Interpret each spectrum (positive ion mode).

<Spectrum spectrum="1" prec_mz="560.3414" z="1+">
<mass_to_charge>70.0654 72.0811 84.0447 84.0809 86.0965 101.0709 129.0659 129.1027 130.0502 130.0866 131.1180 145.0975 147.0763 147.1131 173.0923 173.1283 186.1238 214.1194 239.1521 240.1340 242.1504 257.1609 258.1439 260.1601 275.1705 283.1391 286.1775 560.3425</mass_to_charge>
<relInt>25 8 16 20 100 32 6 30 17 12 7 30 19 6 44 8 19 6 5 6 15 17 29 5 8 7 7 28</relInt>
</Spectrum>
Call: Composition C24H46N7O8+; not identified further. (p = 0.91). Elutes at 1.9 min.
Peak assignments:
- 560.3425 = C24H46N7O8+ precursor
- 260.1601 = C11H22N3O4+
- 258.1439 = C9H18N6O3+•
- 257.1609 = C11H21N4O3+
- 242.1504 = C11H20N3O3+
- 240.1340 = C11H18N3O3+
- 214.1194 = C9H16N3O3+
- 186.1238 = C8H16N3O2+
- 173.1283 = C8H17N2O2+
- 173.0923 = C7H13N2O3+
- 147.1131 = C6H15N2O2+
- 147.0763 = C5H11N2O3+
- 145.0975 = C6H13N2O2+
- 131.1180 = C6H15N2O+
- 130.0866 = C6H12NO2+
- 130.0502 = C5H8NO3+
- 129.1027 = C6H13N2O+
- 129.0659 = C5H9N2O2+
- 101.0709 = C4H9N2O+
- 86.0965 = C5H12N+
- 84.0809 = C5H10N+
- 84.0447 = C4H6NO+
- 72.0811 = C4H10N+
- 70.0654 = C4H8N+

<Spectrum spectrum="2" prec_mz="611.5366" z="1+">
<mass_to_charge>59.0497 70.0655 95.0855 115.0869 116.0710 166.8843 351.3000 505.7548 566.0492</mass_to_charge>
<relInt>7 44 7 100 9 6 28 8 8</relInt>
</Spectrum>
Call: Likely formula C36H70N2O5 ([M+H]+, ion C36H71N2O5+). Class: Carboxylic acids and derivatives. (p = 0.95). Elutes at 7.6 min.
Ranked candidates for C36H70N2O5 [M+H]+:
- CCCCCCCCCCCCCC(CC(=O)NC(CCCN)C(=O)O)OC(=O)CCCCCCCCCCCC(C)C (in silico): 0.08
- CC(C)CCCCCCCCCCCC(=O)OC(CCCCCCCCCCC(C)C)CC(=O)NC(CCCN)C(=O)O (in silico): 0.03
- something else: 0.89
Peak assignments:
- 351.3000 = C21H39N2O2+
- 116.0710 = C5H10NO2+
- 115.0869 = C5H11N2O+
- 95.0855 = C7H11+
- 70.0655 = C4H8N+
- 59.0497 = C3H7O+

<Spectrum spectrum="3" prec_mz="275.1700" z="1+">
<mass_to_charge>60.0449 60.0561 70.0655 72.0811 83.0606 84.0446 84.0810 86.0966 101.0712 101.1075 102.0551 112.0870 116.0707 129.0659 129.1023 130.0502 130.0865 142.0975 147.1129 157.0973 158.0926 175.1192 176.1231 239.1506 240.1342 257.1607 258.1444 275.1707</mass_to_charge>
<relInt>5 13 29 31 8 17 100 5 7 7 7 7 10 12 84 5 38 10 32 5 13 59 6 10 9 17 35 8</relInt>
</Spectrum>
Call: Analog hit: glutaminylleucyllysine | CC(C)CC(NC(=O)C(N)CCC(N)=O)C(=O)NC(CCCCN)C(=O)O | [M+H]+ | delta -113.0841 | -C6H11NO. So [M+H]+ of C11H22N4O4. Treat the relationship as a lead only. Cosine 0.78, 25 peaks. Elutes at 0.2 min.
Peak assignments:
- 275.1707 = C11H23N4O4+ precursor
- 258.1444 = C11H20N3O4+
- 257.1607 = C11H21N4O3+
- 175.1192 = C6H15N4O2+
- 158.0926 = C6H12N3O2+
- 147.1129 = C6H15N2O2+
- 130.0865 = C6H12NO2+
- 130.0502 = C5H8NO3+
- 129.1023 = C6H13N2O+
- 129.0659 = C5H9N2O2+
- 116.0707 = C5H10NO2+
- 102.0551 = C4H8NO2+
- 101.1075 = C5H13N2+
- 101.0712 = C4H9N2O+
- 86.0966 = C5H12N+
- 84.0810 = C5H10N+
- 84.0446 = C4H6NO+
- 83.0606 = C4H7N2+
- 72.0811 = C4H10N+
- 70.0655 = C4H8N+

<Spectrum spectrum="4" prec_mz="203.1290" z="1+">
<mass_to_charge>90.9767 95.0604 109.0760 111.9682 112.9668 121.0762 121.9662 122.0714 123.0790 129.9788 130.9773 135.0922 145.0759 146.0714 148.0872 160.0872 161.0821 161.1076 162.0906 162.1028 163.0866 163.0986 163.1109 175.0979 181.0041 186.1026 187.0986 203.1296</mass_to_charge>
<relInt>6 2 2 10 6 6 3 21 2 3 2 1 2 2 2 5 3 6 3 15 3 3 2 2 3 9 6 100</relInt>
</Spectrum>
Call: Composition C11H15N4+; not identified further. Another ion of the same compound would help confirm this. (p = 0.92). Elutes at 11.8 min.
Peak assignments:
- 203.1296 = C11H15N4+ precursor
- 187.0986 = C10H11N4+
- 186.1026 = C11H12N3+
- 175.0979 = C9H11N4+
- 163.1109 = C9H13N3+•
- 163.0986 = C8H11N4+
- 162.1028 = C9H12N3+
- 162.0906 = C8H10N4+•
- 161.1076 = C10H13N2+
- 161.0821 = C8H9N4+
- 160.0872 = C9H10N3+
- 148.0872 = C8H10N3+
- 146.0714 = C8H8N3+
- 145.0759 = C9H9N2+
- 135.0922 = C8H11N2+
- 123.0790 = C6H9N3+•
- 122.0714 = C6H8N3+
- 121.0762 = C7H9N2+
- 109.0760 = C6H9N2+
- 95.0604 = C5H7N2+

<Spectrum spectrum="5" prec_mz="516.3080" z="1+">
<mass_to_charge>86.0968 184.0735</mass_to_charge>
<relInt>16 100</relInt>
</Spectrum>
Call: Lipid LPC 18:4 (C26H46NO7P, [M+H]+); chains and positions are not fixed. (p = 0.91). Elutes at 5.4 min.
Peak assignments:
- 184.0735 = C5H15NO4P+
- 86.0968 = C5H12N+

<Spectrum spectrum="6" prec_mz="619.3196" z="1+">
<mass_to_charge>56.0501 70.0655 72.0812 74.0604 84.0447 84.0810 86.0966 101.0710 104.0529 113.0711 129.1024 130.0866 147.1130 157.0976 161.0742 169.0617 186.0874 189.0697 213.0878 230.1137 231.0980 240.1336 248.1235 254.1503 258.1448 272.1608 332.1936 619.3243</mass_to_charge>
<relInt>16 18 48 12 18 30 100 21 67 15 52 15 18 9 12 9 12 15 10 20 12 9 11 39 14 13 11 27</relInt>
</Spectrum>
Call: Likely formula C25H46N8O8S ([M+H]+, ion C25H47N8O8S+). Class: Polypeptides. (p = 0.91). Elutes at 2.3 min.
Peak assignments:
- 619.3243 = C25H47N8O8S+ precursor
- 332.1936 = C13H26N5O5+
- 272.1608 = C12H22N3O4+
- 258.1448 = C11H20N3O4+
- 254.1503 = C12H20N3O3+
- 248.1235 = C9H18N3O5+
- 240.1336 = C11H18N3O3+
- 230.1137 = C9H16N3O4+
- 186.0874 = C7H12N3O3+
- 169.0617 = C7H9N2O3+
- 161.0742 = C6H13N2OS+
- 157.0976 = C7H13N2O2+
- 147.1130 = C6H15N2O2+
- 130.0866 = C6H12NO2+
- 129.1024 = C6H13N2O+
- 113.0711 = C5H9N2O+
- 104.0529 = C4H10NS+
- 101.0710 = C4H9N2O+
- 86.0966 = C5H12N+
- 84.0810 = C5H10N+
- 84.0447 = C4H6NO+
- 74.0604 = C3H8NO+
- 72.0812 = C4H10N+
- 70.0655 = C4H8N+
- 56.0501 = C3H6N+

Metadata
Organism or sample type: Mus musculus
Mass spectrometer: Q Exactive
Extract: methanol-water (1:1)
Material: colon
Method: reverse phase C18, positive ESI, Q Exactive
Data set: ABX 3D Mouse Plates 1-16
Tags: 3DMouse
